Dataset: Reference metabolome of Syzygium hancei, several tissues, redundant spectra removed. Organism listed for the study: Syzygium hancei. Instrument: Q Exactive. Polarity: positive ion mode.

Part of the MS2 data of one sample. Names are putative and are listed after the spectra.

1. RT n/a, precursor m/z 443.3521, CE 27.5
443.3525;1.00 precursor / 425.3416;0.13 C29H45O2+ (loss of H2O) / 231.1738;0.05 C16H23O+ / 205.1222;0.05 C13H17O2+ / 189.1638;0.05 C14H21+ / 169.0862;0.08 C9H13O3+ / 165.0912;0.69 C10H13O2+ / 161.0959;0.05 C11H13O+ / 151.0754;0.07 C9H11O2+ / 149.0963;0.07 C10H13O+ / 147.1167;0.06 C11H15+ / 137.0962;0.08 C9H13O+ / 135.1168;0.09 C10H15+ / 133.1014;0.07 C10H13+ / 123.1172;0.05 C9H15+ / 121.1015;0.10 C9H13+ / 119.0858;0.12 C9H11+ / 109.1016;0.16 C8H13+ / 107.0860;0.14 C8H11+ / 105.0703;0.11 C8H9+ / 95.0861;0.23 C7H11+ / 93.0705;0.12 C7H9+ / 91.0549;0.06 C7H7+ / 81.0706;0.17 C6H9+ / 79.0549;0.07 C6H7+ / 69.0707;0.10 C5H9+ / 67.0550;0.11 C5H7+ / 55.0550;0.05 C4H7+
2. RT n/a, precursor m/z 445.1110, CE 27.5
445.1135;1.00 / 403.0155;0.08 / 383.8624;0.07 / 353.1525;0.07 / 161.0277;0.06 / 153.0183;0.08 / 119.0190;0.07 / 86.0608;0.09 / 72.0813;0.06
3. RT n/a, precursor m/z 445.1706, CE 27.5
445.1768;0.22 / 359.0273;0.34 / 301.1274;0.09 / 265.1055;0.08 / 227.0910;0.62 C11H15O5+ / 225.0757;0.08 C11H13O5+ / 225.0430;0.09 / 209.0811;0.28 C11H13O4+ / 201.0757;0.08 C9H13O5+ / 177.0548;0.43 C10H9O3+ / 170.0636;0.08 / 167.0702;1.00 C9H11O3+ / 167.0559;0.15 C5H11O6+ / 153.0184;0.63 C7H5O4+ / 149.0597;0.20 C9H9O2+ / 137.0598;0.13 C8H9O2+ / 127.0393;0.16 C6H7O3+ / 121.0648;0.14 C8H9O+ / 117.0550;0.41 C5H9O3+ / 109.0287;0.17 C6H5O2+ / 99.0445;0.15 C5H7O2+ / 97.0287;0.10 C5H5O2+ / 91.0583;0.44 / 85.0288;0.13 C4H5O2+ / 81.0340;0.11 C5H5O+ / 73.0475;0.18 / 69.0342;0.09 C4H5O+ / 57.0342;0.17 C3H5O+
4. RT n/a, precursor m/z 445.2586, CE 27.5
445.2567;1.00 precursor / 427.2473;0.36 / 243.1024;0.14 C15H15O3+ / 205.0859;0.19 C12H13O3+ / 191.0704;0.38 C11H11O3+ / 181.0496;0.33 C9H9O4+ / 179.0702;0.17 C10H11O3+ / 167.0704;0.50 C9H11O3+ / 155.0700;0.18 C8H11O3+ / 151.0755;0.38 C9H11O2+ / 145.1014;0.16 C11H13+ / 133.1014;0.15 C10H13+ / 131.0857;0.23 C10H11+ / 121.1015;0.17 C9H13+ / 119.0858;0.24 C9H11+ / 117.0704;0.15 C9H9+ / 109.1016;0.12 C8H13+ / 109.0649;0.14 C7H9O+ / 107.0859;0.23 C8H11+ / 105.0702;0.38 C8H9+ / 95.0861;0.42 C7H11+ / 95.0496;0.14 C6H7O+ / 93.0705;0.42 C7H9+ / 91.0547;0.45 C7H7+ / 81.0706;0.59 C6H9+ / 79.0549;0.47 C6H7+ / 67.0551;0.49 C5H7+ / 55.0551;0.14 C4H7+
5. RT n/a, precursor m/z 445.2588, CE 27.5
445.2542;0.15 precursor / 427.2426;0.28 / 233.1172;0.25 C14H17O3+ / 191.0706;0.22 C11H11O3+ / 181.0495;0.36 C9H9O4+ / 167.0706;0.58 C9H11O3+ / 155.0703;0.20 C8H11O3+ / 151.0754;0.18 C9H11O2+ / 145.1010;0.15 C11H13+ / 133.1013;0.15 C10H13+ / 131.0858;0.17 C10H11+ / 125.0598;0.15 C7H9O2+ / 123.1173;0.20 C9H15+ / 121.1014;0.18 C9H13+ / 121.0651;0.14 C8H9O+ / 119.0859;0.17 C9H11+ / 117.0703;0.15 C9H9+ / 109.1016;0.31 C8H13+ / 107.0860;0.19 C8H11+ / 105.0704;0.26 C8H9+ / 95.0862;0.65 C7H11+ / 93.0705;0.35 C7H9+ / 91.0548;0.30 C7H7+ / 81.0706;1.00 C6H9+ / 79.0550;0.41 C6H7+ / 69.0707;0.15 C5H9+ / 67.0551;0.93 C5H7+ / 55.0551;0.19 C4H7+
6. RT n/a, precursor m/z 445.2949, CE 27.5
445.2888;0.19 / 427.2853;0.12 C27H39O4+ (loss of H2O) / 303.2327;0.10 C20H31O2+ / 233.1174;0.20 C14H17O3+ / 231.1017;0.49 C14H15O3+ / 207.1018;0.16 C12H15O3+ / 191.0703;0.17 C11H11O3+ / 181.0496;0.11 C9H9O4+ / 167.0704;0.49 C9H11O3+ / 151.0754;0.18 C9H11O2+ / 135.1167;0.11 C10H15+ / 133.1010;0.10 C10H13+ / 131.0857;0.11 C10H11+ / 125.0600;0.15 C7H9O2+ / 123.1171;0.28 C9H15+ / 121.1015;0.16 C9H13+ / 119.0856;0.10 C9H11+ / 109.1016;0.35 C8H13+ / 107.0860;0.18 C8H11+ / 105.0703;0.16 C8H9+ / 95.0861;0.81 C7H11+ / 93.0705;0.27 C7H9+ / 91.0547;0.18 C7H7+ / 81.0706;1.00 C6H9+ / 79.0549;0.24 C6H7+ / 69.0707;0.11 C5H9+ / 67.0551;0.89 C5H7+ / 55.0551;0.14 C4H7+
7. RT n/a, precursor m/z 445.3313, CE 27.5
445.3317;0.56 precursor / 427.3210;0.03 / 207.1016;0.07 C12H15O3+ / 203.1070;0.04 / 193.0863;0.02 / 189.0911;0.11 C12H13O2+ / 179.0704;0.02 / 175.0757;0.06 C11H11O2+ / 167.0705;1.00 C9H11O3+ / 161.0957;0.03 / 161.0601;0.04 / 151.0756;0.06 C9H11O2+ / 149.0599;0.05 C9H9O2+ / 139.0752;0.05 C8H11O2+ / 123.1171;0.02 / 121.0652;0.02 / 109.1017;0.03 / 105.0703;0.02 / 95.0861;0.06 C7H11+ / 93.0704;0.07 C7H9+ / 91.0549;0.03 / 85.0654;0.10 C5H9O+ / 83.0860;0.02 / 81.0706;0.10 C6H9+ / 69.0705;0.02 / 67.0548;0.02 / 57.0708;0.16 C4H9+ / 55.0550;0.02
8. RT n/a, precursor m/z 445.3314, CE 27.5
445.3316;0.09 precursor / 427.3201;0.06 / 207.1018;0.05 C12H15O3+ / 205.0862;0.04 C12H13O3+ / 179.0703;0.03 / 167.0705;1.00 C9H11O3+ / 151.0755;0.07 C9H11O2+ / 149.1325;0.03 / 149.0598;0.05 C9H9O2+ / 139.0755;0.04 / 137.1325;0.05 C10H17+ / 135.1169;0.05 C10H15+ / 123.1171;0.09 C9H15+ / 121.1015;0.04 C9H13+ / 109.1016;0.24 C8H13+ / 107.0859;0.07 C8H11+ / 105.0703;0.04 / 97.1017;0.05 C7H13+ / 95.0861;0.37 C7H11+ / 93.0704;0.13 C7H9+ / 91.0547;0.04 C7H7+ / 83.0863;0.07 C6H11+ / 81.0706;0.41 C6H9+ / 79.0550;0.07 C6H7+ / 69.0707;0.25 C5H9+ / 67.0551;0.21 C5H7+ / 57.0708;0.03 / 55.0551;0.11 C4H7+
9. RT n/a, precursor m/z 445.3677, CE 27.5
445.3724;0.44 precursor / 307.2985;0.21 / 289.2894;0.14 C21H37+ / 193.0866;0.17 C11H13O3+ / 167.0700;0.33 C9H11O3+ / 165.0913;0.56 C10H13O2+ / 163.1483;0.13 C12H19+ / 151.0753;0.17 C9H11O2+ / 149.1324;0.17 C11H17+ / 139.0755;1.00 C8H11O2+ / 135.1172;0.17 C10H15+ / 123.1173;0.18 C9H15+ / 121.1015;0.13 C9H13+ / 111.1171;0.22 C8H15+ / 109.1015;0.36 C8H13+ / 107.0860;0.30 C8H11+ / 97.1017;0.29 C7H13+ / 95.0861;0.53 C7H11+ / 93.0705;0.31 C7H9+ / 85.1018;0.14 C6H13+ / 83.0863;0.55 C6H11+ / 81.0706;0.75 C6H9+ / 79.0549;0.18 C6H7+ / 71.0863;0.29 C5H11+ / 69.0707;0.80 C5H9+ / 67.0551;0.20 C5H7+ / 57.0708;0.59 C4H9+ / 55.0552;0.41 C4H7+
10. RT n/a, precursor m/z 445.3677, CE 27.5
427.3597;0.17 / 409.3465;1.00 C29H45O+ (loss of 2 H2O) / 391.3356;0.11 / 237.1853;0.18 C15H25O2+ / 219.1746;0.39 C15H23O+ / 203.1795;0.29 C15H23+ / 201.1640;0.33 C15H21+ / 187.1480;0.13 C14H19+ / 181.1587;0.22 / 167.0703;0.17 / 163.1483;0.30 C12H19+ / 161.1327;0.11 C12H17+ / 159.1170;0.19 C12H15+ / 147.1170;0.15 C11H15+ / 145.1013;0.14 C11H13+ / 135.1169;0.25 C10H15+ / 133.1013;0.19 C10H13+ / 121.1015;0.32 C9H13+ / 119.0858;0.23 C9H11+ / 109.1015;0.23 C8H13+ / 107.0860;0.45 C8H11+ / 105.0703;0.17 C8H9+ / 95.0861;0.37 C7H11+ / 93.0705;0.26 C7H9+ / 81.0706;0.24 C6H9+ / 79.0549;0.11 C6H7+ / 69.0707;0.18 C5H9+ / 67.0551;0.16 C5H7+
11. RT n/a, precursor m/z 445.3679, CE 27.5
445.3681;0.38 precursor / 427.3635;0.20 / 167.0705;1.00 C9H11O3+ / 165.0913;0.79 C10H13O2+ / 151.0751;0.16 C9H11O2+ / 145.1010;0.15 C11H13+ / 139.0754;0.36 C8H11O2+ / 135.1165;0.15 C10H15+ / 123.1172;0.17 C9H15+ / 121.1016;0.23 C9H13+ / 119.0858;0.18 C9H11+ / 111.1172;0.16 C8H15+ / 109.1016;0.34 C8H13+ / 107.0859;0.32 C8H11+ / 105.0705;0.18 C8H9+ / 97.1016;0.19 C7H13+ / 95.0861;0.60 C7H11+ / 93.0705;0.39 C7H9+ / 91.0547;0.18 C7H7+ / 85.0655;0.23 C5H9O+ / 83.0863;0.33 C6H11+ / 81.0706;0.65 C6H9+ / 79.0549;0.17 C6H7+ / 71.0864;0.21 C5H11+ / 69.0707;0.58 C5H9+ / 67.0552;0.26 C5H7+ / 57.0708;0.61 C4H9+ / 55.0551;0.33 C4H7+
12. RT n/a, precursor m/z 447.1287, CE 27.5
447.1263;0.02 precursor / 415.1029;0.02 / 316.0892;0.02 / 315.0862;1.00 C17H15O6+ / 286.0843;0.01 / 269.0801;0.01 / 193.0495;0.02 / 181.0496;0.04 C9H9O4+ / 137.0596;0.02 / 121.1013;0.01 / 121.0287;0.03 / 109.1017;0.01 / 109.0651;0.01 / 107.0859;0.01 / 105.0701;0.01 / 95.0861;0.02 / 93.0703;0.01 / 91.0548;0.01 / 85.0291;0.01 / 81.0705;0.02 / 79.0548;0.01 / 73.0292;0.10 C3H5O2+ / 69.0342;0.01 / 67.0549;0.01 / 61.0292;0.01
13. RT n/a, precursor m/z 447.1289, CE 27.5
447.1286;0.02 precursor / 316.0898;0.02 / 315.0863;1.00 C17H15O6+ / 285.0766;0.02 / 193.0503;0.02 / 181.0498;0.04 C9H9O4+ / 151.0757;0.02 / 147.1173;0.02 / 137.0597;0.02 / 133.1014;0.02 / 121.1016;0.02 / 121.0287;0.03 / 119.0857;0.02 / 109.1016;0.02 / 109.0652;0.03 / 107.0860;0.03 / 105.0704;0.03 / 95.0862;0.04 / 93.0705;0.03 / 91.0548;0.02 / 85.0291;0.03 / 81.0706;0.05 C6H9+ / 79.0550;0.02 / 69.0343;0.03 / 67.0551;0.02 / 57.0345;0.03 / 55.0551;0.02 / 55.0188;0.02
14. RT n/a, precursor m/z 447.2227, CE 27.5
285.1700;0.85 C15H25O5+ / 211.1330;0.98 C12H19O3+ / 193.1227;1.00 C12H17O2+ / 175.1117;0.34 C12H15O+ / 157.1013;0.30 C12H13+ / 147.1171;0.30 C11H15+ / 133.1013;0.26 C10H13+ / 131.0858;0.22 C10H11+ / 127.0393;0.33 C6H7O3+ / 121.1016;0.26 C9H13+ / 119.0859;0.38 C9H11+ / 105.0704;0.42 C8H9+ / 97.0291;0.67 C5H5O2+ / 95.0497;0.38 C6H7O+ / 93.0705;0.42 C7H9+ / 91.0547;0.65 C7H7+ / 91.0396;0.46 C3H7O3+ / 85.0291;0.94 C4H5O2+ / 83.0862;0.27 C6H11+ / 83.0497;0.31 C5H7O+ / 81.0707;0.46 C6H9+ / 81.0342;0.99 C5H5O+ / 79.0550;0.49 C6H7+ / 73.0292;0.38 C3H5O2+ / 69.0344;0.46 C4H5O+ / 67.0551;0.37 C5H7+ / 61.0293;0.82 C2H5O2+ / 57.0344;0.31 C3H5O+
15. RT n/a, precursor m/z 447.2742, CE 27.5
429.2621;0.22 / 411.2532;0.15 C26H35O4+ (loss of 2 H2O) / 181.0497;0.28 C9H9O4+ / 171.0653;0.22 C8H11O4+ / 167.0704;0.20 C9H11O3+ / 159.1172;0.13 C12H15+ / 153.0547;1.00 C8H9O3+ / 145.1014;0.15 C11H13+ / 135.1169;0.12 C10H15+ / 133.1013;0.15 C10H13+ / 131.0862;0.10 C10H11+ / 125.0599;0.13 C7H9O2+ / 121.1015;0.21 C9H13+ / 119.0860;0.22 C9H11+ / 117.0704;0.12 C9H9+ / 109.1015;0.16 C8H13+ / 107.0860;0.24 C8H11+ / 105.0704;0.24 C8H9+ / 95.0861;0.40 C7H11+ / 93.0705;0.35 C7H9+ / 91.0548;0.27 C7H7+ / 83.0132;0.11 C4H3O2+ / 81.0706;0.42 C6H9+ / 79.0550;0.31 C6H7+ / 69.0707;0.18 C5H9+ / 67.0551;0.31 C5H7+ / 57.0344;0.24 C3H5O+ / 55.0551;0.11 C4H7+
16. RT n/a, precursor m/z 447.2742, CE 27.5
311.2593;0.18 C19H35O3+ / 275.2017;0.22 C18H27O2+ / 181.0497;0.44 C9H9O4+ / 169.0500;0.28 C8H9O4+ / 167.0704;0.45 C9H11O3+ / 155.0704;0.43 C8H11O3+ / 145.1015;0.18 C11H13+ / 137.0000;0.20 / 133.1013;0.21 C10H13+ / 131.0857;0.22 C10H11+ / 127.0391;0.24 C6H7O3+ / 123.1171;0.19 C9H15+ / 121.1017;0.27 C9H13+ / 119.0859;0.24 C9H11+ / 109.1016;0.34 C8H13+ / 107.0859;0.35 C8H11+ / 105.0703;0.29 C8H9+ / 98.9846;0.18 / 95.0861;0.73 C7H11+ / 93.0704;0.42 C7H9+ / 91.0549;0.37 C7H7+ / 83.0862;0.21 C6H11+ / 81.0706;0.96 C6H9+ / 79.0549;0.42 C6H7+ / 69.0706;0.30 C5H9+ / 67.0551;1.00 C5H7+ / 57.0345;0.24 C3H5O+ / 55.0551;0.33 C4H7+
17. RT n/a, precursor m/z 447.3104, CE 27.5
429.2996;0.37 C27H41O4+ (loss of H2O) / 411.2904;0.19 C27H39O3+ (loss of 2 H2O) / 223.0965;0.14 C12H15O4+ / 213.0751;0.07 / 207.1015;0.06 C12H15O3+ / 195.0653;0.37 C10H11O4+ / 181.0869;0.10 C10H13O3+ / 169.0860;1.00 C9H13O3+ / 167.0702;0.08 C9H11O3+ / 165.0915;0.14 C10H13O2+ / 163.0755;0.06 C10H11O2+ / 151.0755;0.22 C9H11O2+ / 139.0756;0.07 C8H11O2+ / 137.1326;0.07 C10H17+ / 127.0754;0.08 C7H11O2+ / 123.1169;0.11 C9H15+ / 121.1012;0.08 C9H13+ / 109.1017;0.22 C8H13+ / 105.0702;0.08 C8H9+ / 95.0861;0.51 C7H11+ / 93.0704;0.16 C7H9+ / 91.0547;0.08 C7H7+ / 83.0134;0.12 C4H3O2+ / 81.0706;0.67 C6H9+ / 79.0549;0.19 C6H7+ / 69.0706;0.07 C5H9+ / 67.0551;0.63 C5H7+ / 55.0552;0.13 C4H7+
18. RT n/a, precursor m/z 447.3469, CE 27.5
447.3482;0.87 precursor / 429.3374;0.75 C28H45O3+ (loss of H2O) / 401.3427;0.26 C27H45O2+ (loss of CH2O2) / 167.0704;0.73 C9H11O3+ / 153.0545;0.21 C8H9O3+ / 151.0757;0.19 C9H11O2+ / 139.0756;0.24 C8H11O2+ / 137.0599;0.15 C8H9O2+ / 135.1171;0.15 C10H15+ / 123.1171;0.30 C9H15+ / 123.0808;0.16 C8H11O+ / 121.1014;0.14 C9H13+ / 119.0858;0.15 C9H11+ / 111.1173;0.14 C8H15+ / 109.1016;0.39 C8H13+ / 107.0862;0.22 C8H11+ / 105.0705;0.18 C8H9+ / 97.1017;0.25 C7H13+ / 95.0861;0.73 C7H11+ / 93.0704;0.25 C7H9+ / 83.0862;0.46 C6H11+ / 83.0134;0.19 C4H3O2+ / 81.0706;0.74 C6H9+ / 79.0550;0.19 C6H7+ / 69.0707;1.00 C5H9+ / 67.0550;0.36 C5H7+ / 57.0708;0.28 C4H9+ / 55.0551;0.43 C4H7+
19. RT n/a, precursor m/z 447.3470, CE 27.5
429.3354;0.39 / 395.1693;0.07 / 383.8927;0.08 / 330.8622;0.06 / 273.3305;0.08 / 169.0492;0.13 C8H9O4+ / 167.0705;1.00 C9H11O3+ / 167.0336;0.07 C8H7O4+ / 165.0917;0.08 C10H13O2+ / 153.0545;0.08 C8H9O3+ / 151.0760;0.14 C9H11O2+ / 138.9342;0.06 / 123.1173;0.12 C9H15+ / 109.1015;0.21 C8H13+ / 107.0859;0.07 C8H11+ / 97.1016;0.09 C7H13+ / 95.0861;0.21 C7H11+ / 93.0704;0.13 C7H9+ / 85.0655;0.15 C5H9O+ / 83.0862;0.23 C6H11+ / 83.0135;0.08 C4H3O2+ / 81.0706;0.48 C6H9+ / 79.0549;0.12 C6H7+ / 71.0859;0.10 C5H11+ / 69.0707;0.63 C5H9+ / 67.0550;0.21 C5H7+ / 57.0707;0.28 C4H9+ / 55.0550;0.24 C4H7+
20. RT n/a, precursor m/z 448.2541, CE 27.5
251.1641;0.05 C15H23O3+ / 233.1539;0.44 C15H21O2+ / 215.1432;0.20 C15H19O+ / 187.1480;0.16 C14H19+ / 177.0911;0.06 C11H13O2+ / 173.0965;0.15 C12H13O+ / 166.0859;0.07 C9H12NO2+ / 159.0809;0.07 C11H11O+ / 154.0864;1.00 C8H12NO2+ / 153.0910;0.14 C9H13O2+ / 153.0184;0.12 C7H5O4+ / 145.1014;0.13 C11H13+ / 139.0754;0.10 C8H11O2+ / 133.1014;0.41 C10H13+ / 125.0968;0.09 C8H13O+ / 121.1015;0.09 C9H13+ / 119.0861;0.09 C9H11+ / 113.0598;0.07 C6H9O2+ / 109.1016;0.10 C8H13+ / 107.0860;0.18 C8H11+ / 105.0702;0.10 C8H9+ / 97.0288;0.07 C5H5O2+ / 95.0861;0.12 C7H11+ / 93.0705;0.13 C7H9+ / 91.0548;0.06 C7H7+ / 81.0705;0.08 C6H9+ / 69.0343;0.07 C4H5O+ / 67.0550;0.09 C5H7+
21. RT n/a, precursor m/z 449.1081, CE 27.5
318.0685;0.03 / 317.0657;1.00 C16H13O7+ / 304.0166;0.01 / 303.0136;0.42 / 302.0423;0.27 C15H10O7+• / 301.0344;0.09 C15H9O7+ / 287.0551;0.01 / 285.0388;0.01 / 285.0031;0.05 / 275.0191;0.05 / 274.0474;0.04 / 257.0083;0.05 / 247.0237;0.01 / 229.0495;0.01 C13H9O4+ / 229.0129;0.02 / 228.0421;0.02 / 201.0185;0.01 / 153.0185;0.07 C7H5O4+ / 137.0235;0.02 C7H5O3+ / 129.0549;0.02 / 97.0288;0.01 / 85.0290;0.08 / 83.0499;0.02 / 73.0290;0.01 C3H5O2+ / 71.0500;0.06 / 69.0343;0.01 / 57.0344;0.02 C3H5O+ / 55.0186;0.01
22. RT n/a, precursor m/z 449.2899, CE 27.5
449.2902;0.72 precursor / 195.1383;0.10 C12H19O2+ / 181.1223;0.11 C11H17O2+ / 159.1171;0.13 C12H15+ / 149.1326;0.30 C11H17+ / 135.1170;0.54 C10H15+ / 133.1011;0.10 C10H13+ / 131.0855;0.09 C10H11+ / 121.1016;0.21 C9H13+ / 119.0857;0.11 C9H11+ / 117.0702;0.12 C9H9+ / 109.1016;0.10 C8H13+ / 107.0860;0.51 C8H11+ / 105.0704;0.15 C8H9+ / 97.0655;0.17 C6H9O+ / 95.0861;0.22 C7H11+ / 95.0498;0.12 C6H7O+ / 93.0705;1.00 C7H9+ / 91.0549;0.40 C7H7+ / 83.0862;0.15 C6H11+ / 83.0499;0.19 C5H7O+ / 81.0706;0.88 C6H9+ / 81.0341;0.10 C5H5O+ / 79.0549;0.74 C6H7+ / 69.0707;0.30 C5H9+ / 67.0551;0.96 C5H7+ / 57.0344;0.15 C3H5O+ / 55.0551;0.29 C4H7+

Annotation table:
1 (443.3521): Ion formula C29H47O3+; adduct and structure open.
Ranked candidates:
- 13'-carboxy-alpha-tocopherol, Cc1c(C)c2c(c(C)c1O)CCC(C)(CCCC(C)CCCC(C)CCCC(C)C(=O)O)O2 as [M+H-H2O]+, p=0.17
- CC(C)=CCCC(C)=CCCC(C)=CCCC(C)(O)CCc1c(C)c(O)c(C)c(C)c1O as [M+H]+, p=0.06
- CC(C=O)=CCCC(C)CCCC(C)CCCC1(C)CCc2c(C)c(O)c(C)c(C)c2O1 as [M+H]+ (in silico), p=0.04
- something else, p=0.73
2 (445.1110): Unknown.
3 (445.1706): Likely formula C20H28O11 ([M+H]+, ion C20H29O11+). Estimated probability 0.93.
4 (445.2586): Ion formula C26H37O6+; adduct and structure open.
5 (445.2588): Ion formula C26H37O6+; adduct and structure open.
6 (445.2949): Ion formula C27H41O5+; adduct and structure open. Estimated probability 0.96.
7 (445.3313): Ion formula C28H45O4+; adduct and structure open. Estimated probability 0.92.
8 (445.3314): Ion formula C28H45O4+; adduct and structure open.
9 (445.3677): Ion formula C29H49O3+; adduct and structure open. Estimated probability 0.98.
Ranked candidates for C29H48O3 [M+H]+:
- CC(=CC(=O)c1c(C)c(O)c(C)c(C)c1O)CCCC(C)CCCC(C)CCCC(C)C, p=0.06
- CC(=CCC1=C(C)C(=O)C2(C)OC2(C)C1=O)CCCC(C)CCCC(C)CCCC(C)C, p=0.03
- Cc1c(C)c2c(c(C=O)c1O)CCC(C)(CCCC(C)CCCC(C)CCCC(C)C)O2, p=0.03
- Cc1cc2c(c(C)c1O)C(=O)CC(C)(CCCC(C)CCCC(C)CCCCC(C)C)O2 (in silico), p=0.03
- something else, p=0.85
10 (445.3677): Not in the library, but it fragments like Allobetulin (CC1(C)CCC23CCC4(C)C(CCC5C6(C)CCC(O)C(C)(C)C6CCC54C)C2C1OC3) offset by +1.9793 = +O -CH2. That gives C29H48O3 ([M+H]+). The scaffold is a hypothesis.
11 (445.3679): Ion formula C29H49O3+; adduct and structure open. Estimated probability 0.99.
12 (447.1287): Likely formula C22H22O10 ([M+H]+, ion C22H23O10+). Estimated probability 0.99.
13 (447.1289): Likely formula C22H22O10 ([M+H]+, ion C22H23O10+). Estimated probability 0.99.
14 (447.2227): Ion formula C21H35O10+; adduct and structure open. Estimated probability 0.99.
15 (447.2742): Ion formula C26H39O6+; adduct and structure open.
16 (447.2742): Ion formula C26H39O6+; adduct and structure open. Estimated probability 0.98.
17 (447.3104): Ion formula C27H43O5+; adduct and structure open.
18 (447.3469): Ion formula C28H47O4+; adduct and structure open. Estimated probability 0.99.
19 (447.3470): Ion formula C28H47O4+; adduct and structure open.
20 (448.2541): Ion formula C21H38NO9+; adduct and structure open. Estimated probability 0.99.
21 (449.1081): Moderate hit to 5,7-dihydroxy-2-[4-hydroxy-3-[(2S,3R,4S,5R)-3,4,5-trihydroxyoxan-2-yl]oxyphenyl]-3-methoxychromen-4-one, COc1c(-c2ccc(O)c(OC3OCC(O)C(O)C3O)c2)oc2cc(O)cc(O)c2c1=O; C21H20O11 as [M+H]+. The formula is firmer than the structure.
22 (449.2899): Ion formula C26H41O6+; adduct and structure open.
